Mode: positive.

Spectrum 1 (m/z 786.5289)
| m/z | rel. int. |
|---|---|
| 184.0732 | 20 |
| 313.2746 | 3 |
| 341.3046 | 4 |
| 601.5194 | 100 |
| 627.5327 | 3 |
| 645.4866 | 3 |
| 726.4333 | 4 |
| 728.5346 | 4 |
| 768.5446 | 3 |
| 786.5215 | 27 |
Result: [M+H]+ of PS 36:3, C42H76NO10P (rule-based lipid annotation). Sum composition; the individual chains are not resolved. tR 5.8 min.

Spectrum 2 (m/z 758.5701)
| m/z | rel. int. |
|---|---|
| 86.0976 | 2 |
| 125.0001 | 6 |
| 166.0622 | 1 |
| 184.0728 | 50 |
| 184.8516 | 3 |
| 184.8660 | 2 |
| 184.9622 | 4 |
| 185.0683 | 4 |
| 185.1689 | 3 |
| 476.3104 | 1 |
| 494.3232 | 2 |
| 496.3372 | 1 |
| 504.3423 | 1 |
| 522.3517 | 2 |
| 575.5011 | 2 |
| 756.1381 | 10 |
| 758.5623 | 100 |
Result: Fragments are those of a phosphatidylcholine. Mass fits PC 34:2, C42H80NO8P, as [M+H]+. Only the total of carbons and double bonds is known. tR 6.5 min.

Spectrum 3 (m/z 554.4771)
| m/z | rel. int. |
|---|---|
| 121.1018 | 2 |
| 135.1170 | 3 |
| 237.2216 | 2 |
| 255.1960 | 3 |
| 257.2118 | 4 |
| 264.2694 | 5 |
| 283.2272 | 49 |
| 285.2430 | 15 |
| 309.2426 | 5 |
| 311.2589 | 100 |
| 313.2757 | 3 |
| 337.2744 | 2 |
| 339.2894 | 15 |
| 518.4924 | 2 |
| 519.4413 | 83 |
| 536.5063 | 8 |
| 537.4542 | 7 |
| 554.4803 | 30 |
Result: DG 14:1_16:1, C33H60O5, [M+NH4]+; diacylglycerol by its class-specific fragments. tR 6.6 min.

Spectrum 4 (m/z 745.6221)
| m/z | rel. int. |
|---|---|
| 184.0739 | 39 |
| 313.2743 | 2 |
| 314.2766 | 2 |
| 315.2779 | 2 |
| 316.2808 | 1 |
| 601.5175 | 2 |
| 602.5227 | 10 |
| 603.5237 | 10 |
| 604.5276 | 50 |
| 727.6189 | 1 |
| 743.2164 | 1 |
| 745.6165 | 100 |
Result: sphingomyelin; SM 37:1;O2; C42H85N2O6P; [M+H]+. Only the total of carbons and double bonds is known. tR 6.8 min.

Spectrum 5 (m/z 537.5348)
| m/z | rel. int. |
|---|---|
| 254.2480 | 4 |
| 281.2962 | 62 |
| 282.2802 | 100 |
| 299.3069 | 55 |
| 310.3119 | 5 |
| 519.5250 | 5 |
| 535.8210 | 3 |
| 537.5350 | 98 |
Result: Ion C34H69N2O2+, likely [M+H]+ of C34H68N2O2; structure open. Likely class: Fatty Acyls. tR 7.3 min.
Ranked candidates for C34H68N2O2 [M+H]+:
N-[2-(hexadecanoylamino)ethyl]hexadecanamide, CCCCCCCCCCCCCCCC(=O)NCCNC(=O)CCCCCCCCCCCCCCC 0.56
CCCCCCCCCCCCCCCCCC(=O)NCCNC(=O)CCCCCCCCCCCCC (in silico) 0.04
other 0.40

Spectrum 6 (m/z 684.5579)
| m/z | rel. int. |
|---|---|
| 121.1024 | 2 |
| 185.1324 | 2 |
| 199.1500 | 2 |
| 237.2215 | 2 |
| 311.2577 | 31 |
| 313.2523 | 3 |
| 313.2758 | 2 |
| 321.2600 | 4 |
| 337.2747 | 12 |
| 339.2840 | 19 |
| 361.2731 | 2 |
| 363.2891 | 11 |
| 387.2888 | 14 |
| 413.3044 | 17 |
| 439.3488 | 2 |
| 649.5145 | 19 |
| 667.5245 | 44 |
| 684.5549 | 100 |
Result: diacylglycerol; DG 40:7; C43H70O5; [M+NH4]+. Sum composition; the individual chains are not resolved. tR 7.5 min.

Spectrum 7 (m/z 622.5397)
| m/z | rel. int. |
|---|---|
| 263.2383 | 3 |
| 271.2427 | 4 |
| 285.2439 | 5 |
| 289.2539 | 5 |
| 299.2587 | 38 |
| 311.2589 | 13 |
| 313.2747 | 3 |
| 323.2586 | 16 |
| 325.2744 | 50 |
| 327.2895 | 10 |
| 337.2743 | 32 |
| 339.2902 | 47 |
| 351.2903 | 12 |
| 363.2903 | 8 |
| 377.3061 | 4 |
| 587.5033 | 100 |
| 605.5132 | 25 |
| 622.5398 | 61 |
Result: Level 3: DG 35:3 | C38H68O5 | [M+NH4]+. Only the total of carbons and double bonds is known. tR 7.6 min.

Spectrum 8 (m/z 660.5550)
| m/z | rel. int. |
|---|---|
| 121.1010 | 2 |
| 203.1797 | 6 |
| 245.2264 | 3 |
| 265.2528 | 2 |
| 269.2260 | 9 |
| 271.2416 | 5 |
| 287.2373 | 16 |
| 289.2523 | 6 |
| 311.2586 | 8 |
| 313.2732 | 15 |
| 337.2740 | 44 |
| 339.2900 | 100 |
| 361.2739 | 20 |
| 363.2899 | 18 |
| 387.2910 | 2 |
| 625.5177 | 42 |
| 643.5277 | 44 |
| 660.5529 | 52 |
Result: Lipid: DG 38:5 (C41H70O5, [M+NH4]+). Only the total of carbons and double bonds is known. tR 7.7 min.

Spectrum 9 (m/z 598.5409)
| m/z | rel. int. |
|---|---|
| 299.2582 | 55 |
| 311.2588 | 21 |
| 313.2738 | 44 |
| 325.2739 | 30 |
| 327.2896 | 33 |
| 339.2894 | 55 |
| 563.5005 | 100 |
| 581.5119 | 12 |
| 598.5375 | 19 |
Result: Fragments are those of a diacylglycerol. Mass fits DG 33:1, C36H68O5, as [M+NH4]+. Sum composition; the individual chains are not resolved. tR 7.8 min.

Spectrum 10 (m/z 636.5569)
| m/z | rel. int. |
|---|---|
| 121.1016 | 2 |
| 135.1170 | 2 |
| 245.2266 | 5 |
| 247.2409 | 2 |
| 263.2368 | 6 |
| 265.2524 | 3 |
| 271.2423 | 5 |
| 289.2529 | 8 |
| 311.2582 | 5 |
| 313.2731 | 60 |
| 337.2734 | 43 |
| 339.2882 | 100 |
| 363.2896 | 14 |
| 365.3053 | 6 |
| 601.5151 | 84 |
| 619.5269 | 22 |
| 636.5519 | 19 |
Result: Lipid: DG 36:3 (C39H70O5, [M+NH4]+). Sum composition; the individual chains are not resolved. tR 7.9 min.

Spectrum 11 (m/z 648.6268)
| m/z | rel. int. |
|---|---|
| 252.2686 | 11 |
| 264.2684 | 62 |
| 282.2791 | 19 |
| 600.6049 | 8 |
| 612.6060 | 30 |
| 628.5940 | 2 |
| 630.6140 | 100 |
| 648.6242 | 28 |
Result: Lipid: Cer 18:1;O2/24:1 (C42H81NO3, [M+H]+). tR 8.5 min.

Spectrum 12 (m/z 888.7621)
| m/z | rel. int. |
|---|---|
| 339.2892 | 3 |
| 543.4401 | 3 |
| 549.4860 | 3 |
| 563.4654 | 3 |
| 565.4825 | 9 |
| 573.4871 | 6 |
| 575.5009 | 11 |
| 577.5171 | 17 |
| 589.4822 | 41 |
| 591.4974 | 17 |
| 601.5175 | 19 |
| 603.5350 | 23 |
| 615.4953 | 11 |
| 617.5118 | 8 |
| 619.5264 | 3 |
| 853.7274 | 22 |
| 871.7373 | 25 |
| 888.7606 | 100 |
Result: Ion C55H102NO7+, likely [M+NH4]+ of C55H98O7; structure open. tR 9.5 min.

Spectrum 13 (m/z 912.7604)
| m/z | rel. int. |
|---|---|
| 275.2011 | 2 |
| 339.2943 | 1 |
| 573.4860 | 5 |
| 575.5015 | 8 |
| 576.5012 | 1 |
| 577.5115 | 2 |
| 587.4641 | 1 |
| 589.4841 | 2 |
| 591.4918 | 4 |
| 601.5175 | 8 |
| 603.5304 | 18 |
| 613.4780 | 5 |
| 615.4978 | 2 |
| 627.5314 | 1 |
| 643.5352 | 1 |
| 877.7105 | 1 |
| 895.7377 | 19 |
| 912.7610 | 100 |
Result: The ion is C55H103NNaO7+. Another ion of the same compound would help confirm this. tR 9.6 min.

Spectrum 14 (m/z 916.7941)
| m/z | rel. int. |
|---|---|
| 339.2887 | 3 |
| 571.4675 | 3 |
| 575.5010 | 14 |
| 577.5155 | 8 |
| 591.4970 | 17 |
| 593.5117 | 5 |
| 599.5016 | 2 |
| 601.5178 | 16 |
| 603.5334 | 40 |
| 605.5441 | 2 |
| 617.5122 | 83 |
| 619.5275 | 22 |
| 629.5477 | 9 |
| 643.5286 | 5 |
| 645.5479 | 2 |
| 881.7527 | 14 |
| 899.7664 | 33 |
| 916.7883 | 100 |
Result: Level 3: C57H102O7 | [M+NH4]+ | TG 54:4;O or isomer. Sum composition; the individual chains are not resolved. tR 9.7 min.

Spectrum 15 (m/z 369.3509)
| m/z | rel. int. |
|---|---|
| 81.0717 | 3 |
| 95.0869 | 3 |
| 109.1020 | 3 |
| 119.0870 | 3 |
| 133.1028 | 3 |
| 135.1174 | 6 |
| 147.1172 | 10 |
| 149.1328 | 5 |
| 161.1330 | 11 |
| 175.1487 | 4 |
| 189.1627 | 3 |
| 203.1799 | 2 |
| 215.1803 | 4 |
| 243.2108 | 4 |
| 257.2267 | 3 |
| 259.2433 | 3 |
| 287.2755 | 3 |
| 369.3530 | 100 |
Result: The ion is C27H45+. tR 10.8 min.

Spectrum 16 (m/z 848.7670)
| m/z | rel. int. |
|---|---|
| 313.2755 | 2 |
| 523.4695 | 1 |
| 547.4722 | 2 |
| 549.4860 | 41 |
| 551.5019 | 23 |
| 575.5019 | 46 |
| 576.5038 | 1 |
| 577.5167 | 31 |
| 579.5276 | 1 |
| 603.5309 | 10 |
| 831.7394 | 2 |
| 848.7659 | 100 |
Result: [M+NH4]+ of TG 50:2, C53H98O6 (rule-based lipid annotation). Sum composition; the individual chains are not resolved. tR 11.2 min.

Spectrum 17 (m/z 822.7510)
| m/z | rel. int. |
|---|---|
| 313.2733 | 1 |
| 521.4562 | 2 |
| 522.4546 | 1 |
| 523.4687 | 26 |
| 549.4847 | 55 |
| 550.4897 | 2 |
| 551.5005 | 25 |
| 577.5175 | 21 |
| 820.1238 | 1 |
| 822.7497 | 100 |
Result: triacylglycerol; TG 48:1; C51H96O6; [M+NH4]+. Only the total of carbons and double bonds is known. tR 11.4 min.

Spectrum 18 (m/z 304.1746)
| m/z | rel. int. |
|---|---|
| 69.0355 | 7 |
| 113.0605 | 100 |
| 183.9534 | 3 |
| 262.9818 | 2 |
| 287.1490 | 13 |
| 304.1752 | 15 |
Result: The ion is C14H26NO6+. Likely class: Carboxylic acids and derivatives. tR 14.2 min.

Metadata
Sample origin: Homo sapiens
Method: positive mode QTOF
Strain: Huh-7
Material: cultured liver cells
Project: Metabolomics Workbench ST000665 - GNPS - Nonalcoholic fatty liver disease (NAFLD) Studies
Tags: Metabolomics Workbench, ST000665, MS analysis
MassIVE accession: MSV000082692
